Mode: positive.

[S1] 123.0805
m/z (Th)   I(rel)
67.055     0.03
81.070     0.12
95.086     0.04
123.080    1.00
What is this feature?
C8H11O+; most likely C8H10O as [M+H]+. No structure assigned. (p = 0.96). Retention 11.3 min.
Ranked candidates for C8H10O [M+H]+: 4-Ethylphenol, CCc1ccc(O)cc1, p=0.18; 2-Phenylethanol, OCCc1ccccc1, p=0.04; 2-Ethylphenol, CCc1ccccc1O, p=0.03; 2-Methylbenzyl alcohol, Cc1ccccc1CO, p=0.03; other, p=0.72
Assigned peaks: 67.055 C5H7+ loss of C3H4O; 81.070 C6H9+ loss of C2H2O; 95.086 C7H11+ loss of CO; 123.080 C8H11O+ (precursor)

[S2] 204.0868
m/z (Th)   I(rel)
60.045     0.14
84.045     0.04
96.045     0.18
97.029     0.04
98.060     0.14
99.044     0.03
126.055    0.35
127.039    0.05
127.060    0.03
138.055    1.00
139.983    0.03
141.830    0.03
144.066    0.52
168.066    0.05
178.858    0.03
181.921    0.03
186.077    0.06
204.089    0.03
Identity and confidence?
Putatively N-acetylglucosamine (C8H15NO6, [M+H-H2O]+): CC(O)=NC1C(O)OC(CO)C(O)C1O Alternative with the same formula: N-Acetyl-D-Mannosamine (CC(=O)NC(C=O)C(O)C(O)C(O)CO). Belongs to Organic oxygen compounds / Organooxygen compounds. Retention 0.8 min.
Assigned peaks: 60.045 C2H6NO+ loss of C6H8O4; 84.045 C4H6NO+ loss of C4H8O4; 96.045 C5H6NO+ loss of C3H8O4; 97.029 C5H5O2+ loss of C3H9NO3; 98.060 C5H8NO+ loss of C3H6O4; 99.044 C5H7O2+ loss of C3H7NO3; 126.055 C6H8NO2+ loss of C2H6O3; 127.039 C6H7O3+ loss of C2H7NO2; 138.055 C7H8NO2+ loss of CH6O3; 144.066 C6H10NO3+ loss of C2H4O2; 168.066 C8H10NO3+ loss of 2 H2O; 186.077 C8H12NO4+ loss of H2O; 204.089 C8H14NO5+ (precursor)

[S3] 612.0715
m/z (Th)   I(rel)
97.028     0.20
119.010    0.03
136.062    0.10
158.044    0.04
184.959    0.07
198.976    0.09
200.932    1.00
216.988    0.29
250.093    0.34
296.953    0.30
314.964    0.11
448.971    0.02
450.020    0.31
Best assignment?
Neutral formula C16H25N5O15P2 ([M+Na]+); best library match Adp-glucose, SMILES c12ncnc(N)c1ncn2C1OC(COP(=O)(O)OP(=O)(O)OC2OC(CO)C(O)C(O)C2O)C(O)C1O. Regioisomers cannot be ruled out by MS2. (Nucleosides, nucleotides, and analogues > Purine nucleotides). Retention 0.3 min.
Assigned peaks: 97.028 C5H5O2+; 136.062 C5H6N5+; 158.044 C5H5N5Na+; 198.976 C5H5NaO5P+; 216.988 C5H7NaO6P+; 448.971 C6H12N4NaO14P2+ loss of C10H13NO; 450.020 C10H15N5NaO10P2+ loss of C6H10O5

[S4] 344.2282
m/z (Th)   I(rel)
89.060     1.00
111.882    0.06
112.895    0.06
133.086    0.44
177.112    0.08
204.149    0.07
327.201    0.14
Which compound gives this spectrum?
heptaethylene glycol, OCCOCCOCCOCCOCCOCCOCCO; C14H30O8, [M+NH4]+. No standard was run. Class: Organooxygen compounds. (p = 0.94). Retention 2.3 min.
Ranked candidates for C14H30O8 [M+NH4]+: heptaethylene glycol, OCCOCCOCCOCCOCCOCCOCCO, p=0.94; other, p=0.06
Assigned peaks: 89.060 C4H9O2+; 133.086 C6H13O3+; 177.112 C8H17O4+ loss of C6H17NO4; 327.201 C14H31O8+ loss of NH3

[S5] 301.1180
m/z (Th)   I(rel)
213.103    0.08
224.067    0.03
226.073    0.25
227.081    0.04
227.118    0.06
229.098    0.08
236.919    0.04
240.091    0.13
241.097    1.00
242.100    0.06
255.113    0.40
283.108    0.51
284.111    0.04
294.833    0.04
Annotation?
C16H17N2O4+; most likely C16H16N2O4 as [M+H]+. No structure assigned. (p = 0.92). Retention 3.9 min.
Assigned peaks: 213.103 C13H13N2O+ loss of C3H4O3; 226.073 C13H10N2O2+•; 227.118 C14H15N2O+ loss of C2H2O3; 229.098 C13H13N2O2+ loss of C3H4O2; 241.097 C14H13N2O2+ loss of C2H4O2; 255.113 C15H15N2O2+ loss of CH2O2; 283.108 C16H15N2O3+ loss of H2O

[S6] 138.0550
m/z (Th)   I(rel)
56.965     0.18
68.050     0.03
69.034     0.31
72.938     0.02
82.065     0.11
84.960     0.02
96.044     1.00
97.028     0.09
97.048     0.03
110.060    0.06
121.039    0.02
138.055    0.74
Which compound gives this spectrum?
Ion formula C7H8NO2+; adduct and structure open. Possibly formed in the source. (p = 1.00). Retention 0.3 min.
Assigned peaks: 69.034 C4H5O+ loss of C3H3NO; 82.065 C5H8N+ loss of C2O2; 96.044 C5H6NO+ loss of C2H2O; 97.028 C5H5O2+ loss of C2H3N; 110.060 C6H8NO+ loss of CO; 138.055 C7H8NO2+ (precursor)

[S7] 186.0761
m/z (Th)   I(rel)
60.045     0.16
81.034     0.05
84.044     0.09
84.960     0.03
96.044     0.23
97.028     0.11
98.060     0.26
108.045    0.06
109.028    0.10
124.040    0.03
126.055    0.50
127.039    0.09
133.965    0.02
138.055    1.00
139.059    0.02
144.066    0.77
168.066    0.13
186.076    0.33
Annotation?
Ion formula C8H12NO4+; adduct and structure open. (p = 1.00). Retention 0.3 min.
Ranked candidates: N-acetylglucosamine, CC(=O)NC1C(O)OC(CO)C(O)C1O as [M+H-2H2O]+, p=0.30; N-Acetyl-D-Mannosamine, CC(=O)NC(C=O)C(O)C(O)C(O)CO as [M+H-2H2O]+, p=0.13; CC(=O)NC1C2OCC(O2)C(O)C1O as [M+H-H2O]+, p=0.09; 2-Acetamidoglucal, CC(=O)NC1=COC(CO)C(O)C1O as [M+H-H2O]+, p=0.08; CC(=O)NC1=CC(O)C(CO)OC1O as [M+H-H2O]+, p=0.06; other, p=0.34
Assigned peaks: 60.045 C2H6NO+ loss of C6H6O3; 81.034 C5H5O+ loss of C3H7NO3; 84.044 C4H6NO+ loss of C4H6O3; 96.044 C5H6NO+ loss of C3H6O3; 97.028 C5H5O2+ loss of C3H7NO2; 98.060 C5H8NO+ loss of C3H4O3; 108.045 C6H6NO+ loss of C2H6O3; 109.028 C6H5O2+ loss of C2H7NO2; 126.055 C6H8NO2+ loss of C2H4O2; 127.039 C6H7O3+ loss of C2H5NO; 138.055 C7H8NO2+ loss of CH4O2; 144.066 C6H10NO3+ loss of C2H2O; 168.066 C8H10NO3+ loss of H2O; 186.076 C8H12NO4+ (precursor)

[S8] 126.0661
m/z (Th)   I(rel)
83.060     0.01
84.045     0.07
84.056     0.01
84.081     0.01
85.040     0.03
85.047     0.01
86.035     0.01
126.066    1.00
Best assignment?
Ion formula C5H8N3O+; adduct and structure open. Class: Diazines. (p = 1.00). Retention 11.7 min.
Assigned peaks: 83.060 C4H7N2+ loss of HNCO; 84.045 C4H6NO+ loss of CH2N2; 84.056 C3H6N3+ loss of C2H2O; 85.040 C3H5N2O+ loss of C2H3N; 126.066 C5H8N3O+ (precursor)

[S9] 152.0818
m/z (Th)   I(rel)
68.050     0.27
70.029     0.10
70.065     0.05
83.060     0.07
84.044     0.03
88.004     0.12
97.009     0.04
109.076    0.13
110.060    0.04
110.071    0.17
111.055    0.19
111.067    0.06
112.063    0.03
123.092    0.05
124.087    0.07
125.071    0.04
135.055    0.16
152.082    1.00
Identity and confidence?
Tentative composition C7H10N3O+. (p = 0.72). Retention 11.7 min.
Assigned peaks: 68.050 C4H6N+ loss of C3H4N2O; 70.029 C3H4NO+ loss of C4H6N2; 70.065 C4H8N+ loss of C3H2N2O; 83.060 C4H7N2+ loss of C3H3NO; 84.044 C4H6NO+ loss of C3H4N2; 109.076 C6H9N2+ loss of HNCO; 110.060 C6H8NO+ loss of CH2N2; 110.071 C5H8N3+ loss of C2H2O; 111.055 C5H7N2O+ loss of C2H3N; 124.087 C6H10N3+ loss of CO; 125.071 C6H9N2O+ loss of HCN; 135.055 C7H7N2O+ loss of NH3; 152.082 C7H10N3O+ (precursor)

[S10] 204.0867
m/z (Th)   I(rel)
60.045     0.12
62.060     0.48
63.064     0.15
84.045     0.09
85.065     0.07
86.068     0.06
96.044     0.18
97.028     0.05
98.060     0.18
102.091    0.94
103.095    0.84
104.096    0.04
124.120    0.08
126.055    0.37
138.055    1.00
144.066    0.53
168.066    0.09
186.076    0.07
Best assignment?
Ion formula C8H14NO5+; adduct and structure open. (p = 1.00). Retention 0.3 min.
Ranked candidates for C8H15NO6 [M+H-H2O]+: N-acetylglucosamine, CC(=O)NC1C(O)OC(CO)C(O)C1O, p=0.17; N-Acetyl-D-Mannosamine, CC(=O)NC(C=O)C(O)C(O)C(O)CO, p=0.03; other, p=0.80
Assigned peaks: 60.045 C2H6NO+ loss of C6H8O4; 62.060 C2H8NO+ loss of C6H6O4; 84.045 C4H6NO+ loss of C4H8O4; 85.065 C5H9O+ loss of C3H5NO4; 96.044 C5H6NO+ loss of C3H8O4; 97.028 C5H5O2+ loss of C3H9NO3; 98.060 C5H8NO+ loss of C3H6O4; 102.091 C5H12NO+ loss of C3H2O4; 126.055 C6H8NO2+ loss of C2H6O3; 138.055 C7H8NO2+ loss of CH6O3; 144.066 C6H10NO3+ loss of C2H4O2; 168.066 C8H10NO3+ loss of 2 H2O; 186.076 C8H12NO4+ loss of H2O

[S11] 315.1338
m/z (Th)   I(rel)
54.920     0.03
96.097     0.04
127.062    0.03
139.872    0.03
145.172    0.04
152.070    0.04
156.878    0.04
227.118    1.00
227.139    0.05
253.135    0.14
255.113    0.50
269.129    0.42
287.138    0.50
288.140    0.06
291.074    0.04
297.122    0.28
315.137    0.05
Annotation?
C17H19N2O4+; most likely C17H18N2O4 as [M+H]+. No structure assigned. (p = 0.96). Retention 3.8 min.
Assigned peaks: 152.070 C8H10NO2+ loss of C9H9NO2; 227.118 C14H15N2O+ loss of C3H4O3; 253.135 C16H17N2O+ loss of CH2O3; 255.113 C15H15N2O2+ loss of C2H4O2; 269.129 C16H17N2O2+ loss of CH2O2; 287.138 C16H19N2O3+ loss of CO; 315.137 C17H19N2O4+ (precursor)

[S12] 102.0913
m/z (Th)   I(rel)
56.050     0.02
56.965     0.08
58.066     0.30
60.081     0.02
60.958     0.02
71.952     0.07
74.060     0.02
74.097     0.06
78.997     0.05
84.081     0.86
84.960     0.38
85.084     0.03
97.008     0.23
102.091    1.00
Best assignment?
Ion formula C5H12NO+; adduct and structure open. Possibly formed in the source. (p = 0.99). Retention 0.3 min.
Assigned peaks: 58.066 C3H8N+ loss of C2H4O; 74.097 C4H12N+ loss of CO; 84.081 C5H10N+ loss of H2O; 102.091 C5H12NO+ (precursor)

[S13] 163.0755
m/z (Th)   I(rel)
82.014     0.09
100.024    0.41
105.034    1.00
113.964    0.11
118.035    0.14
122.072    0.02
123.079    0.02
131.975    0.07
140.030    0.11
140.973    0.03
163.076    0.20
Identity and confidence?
Ion formula C10H11O2+; adduct and structure open. (p = 0.98). Retention 6.5 min.
Ranked candidates: Benzoylacetone, CC(=O)CC(=O)c1ccccc1 as [M+H]+, p=0.30; Allyl benzoate, C=CCOC(=O)c1ccccc1 as [M+H]+, p=0.07; 3-hydroxypropyl benzoate, O=C(OCCCO)c1ccccc1 as [M+H-H2O]+, p=0.05; 2-hydroxypropyl benzoate, CC(O)COC(=O)c1ccccc1 as [M+H-H2O]+, p=0.04; other, p=0.54
Assigned peaks: 105.034 C7H5O+ loss of C3H6O; 163.076 C10H11O2+ (precursor)

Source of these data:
MS platform: Q Exactive
Sample metadata: method: C18 reversed-phase UHPLC, Q Exactive, LC-MS/MS; material: Sigma chemical standard mixture; run type: standard
Study: ONR - Primary - Standards
